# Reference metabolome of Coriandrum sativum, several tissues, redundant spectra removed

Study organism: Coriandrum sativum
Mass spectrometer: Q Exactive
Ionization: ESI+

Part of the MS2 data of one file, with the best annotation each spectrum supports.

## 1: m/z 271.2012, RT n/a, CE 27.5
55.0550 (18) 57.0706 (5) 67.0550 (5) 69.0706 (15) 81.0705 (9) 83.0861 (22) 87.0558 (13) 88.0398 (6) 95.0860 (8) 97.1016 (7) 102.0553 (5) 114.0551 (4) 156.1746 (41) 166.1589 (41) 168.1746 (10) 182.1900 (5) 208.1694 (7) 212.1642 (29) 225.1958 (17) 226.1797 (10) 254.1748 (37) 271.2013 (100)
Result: Ion C14H27N2O3+, likely [M+H]+ of C14H26N2O3; structure open. Likely class: Carboxylic acids and derivatives. Estimated probability 0.85.
Fragment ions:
55.0550 = C4H7+
57.0706 = C4H9+
67.0550 = C5H7+
69.0706 = C5H9+
81.0705 = C6H9+
83.0861 = C6H11+
87.0558 = C3H7N2O+
88.0398 = C3H6NO2+
95.0860 = C7H11+
97.1016 = C7H13+
102.0553 = C4H8NO2+
114.0551 = C5H8NO2+
156.1746 = C10H22N+
166.1589 = C11H20N+
168.1746 = C11H22N+
182.1900 = C12H24N+ loss of C2H3NO3
208.1694 = C13H22NO+ loss of CH5NO2
212.1642 = C12H22NO2+ loss of C2H5NO
225.1958 = C13H25N2O+ loss of CH2O2
226.1797 = C13H24NO2+ loss of CH3NO
254.1748 = C14H24NO3+ loss of NH3
271.2013 = C14H27N2O3+ (precursor)
Ranked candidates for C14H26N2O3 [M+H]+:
CCCCCCCC=CCNC(CC(N)=O)C(=O)O (in silico) 0.15
something else 0.85

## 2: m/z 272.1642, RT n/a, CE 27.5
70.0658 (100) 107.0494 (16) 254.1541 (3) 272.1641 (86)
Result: The ion is C17H22NO2+. Estimated probability 0.97.
Fragment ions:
70.0658 = C4H8N+
107.0494 = C7H7O+
272.1641 = C17H22NO2+ (precursor)

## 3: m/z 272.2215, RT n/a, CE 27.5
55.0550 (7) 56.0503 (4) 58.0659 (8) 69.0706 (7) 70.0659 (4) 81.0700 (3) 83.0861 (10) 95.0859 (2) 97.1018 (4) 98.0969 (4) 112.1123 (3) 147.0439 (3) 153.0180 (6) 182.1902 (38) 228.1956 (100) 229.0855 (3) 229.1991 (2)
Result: The ion is C15H30NO3+. Estimated probability 0.98.
Fragment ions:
55.0550 = C4H7+
58.0659 = C3H8N+
69.0706 = C5H9+
83.0861 = C6H11+
182.1902 = C12H24N+ loss of C3H6O3
228.1956 = C13H26NO2+ loss of C2H4O
Ranked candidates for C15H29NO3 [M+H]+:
CCCCCCCCC=CCNC(C(=O)O)C(C)O 0.21
something else 0.79

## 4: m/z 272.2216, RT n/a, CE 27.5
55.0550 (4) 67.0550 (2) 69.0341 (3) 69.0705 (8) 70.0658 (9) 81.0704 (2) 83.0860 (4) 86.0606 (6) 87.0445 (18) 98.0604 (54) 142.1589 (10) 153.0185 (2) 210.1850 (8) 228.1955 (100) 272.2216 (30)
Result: The ion is C15H30NO3+. Estimated probability 0.96.
Fragment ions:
55.0550 = C4H7+
69.0705 = C5H9+
70.0658 = C4H8N+
83.0860 = C6H11+
86.0606 = C4H8NO+
87.0445 = C4H7O2+
98.0604 = C5H8NO+
142.1589 = C9H20N+
210.1850 = C13H24NO+ loss of C2H6O2
228.1955 = C13H26NO2+ loss of C2H4O
272.2216 = C15H30NO3+ (precursor)

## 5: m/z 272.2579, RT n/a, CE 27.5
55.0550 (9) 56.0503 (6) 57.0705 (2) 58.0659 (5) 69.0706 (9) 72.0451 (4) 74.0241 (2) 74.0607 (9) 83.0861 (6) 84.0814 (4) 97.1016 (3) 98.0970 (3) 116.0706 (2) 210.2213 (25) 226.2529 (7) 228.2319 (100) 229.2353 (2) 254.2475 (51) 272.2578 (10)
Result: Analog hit: a known compound | CCCCCCCCCCCCNC(CO)C(=O)O | [M+H]+ | delta -1.9793 | +CH2 -O. 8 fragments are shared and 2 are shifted. That gives C16H33NO2 ([M+H]+). The link is tentative.
Fragment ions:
56.0503 = C3H6N+
57.0705 = C4H9+
58.0659 = C3H8N+
74.0607 = C3H8NO+
210.2213 = C14H28N+ loss of C2H6O2
226.2529 = C15H32N+ loss of CH2O2
228.2319 = C14H30NO+ loss of C2H4O
254.2475 = C16H32NO+ loss of H2O
272.2578 = C16H34NO2+ (precursor)
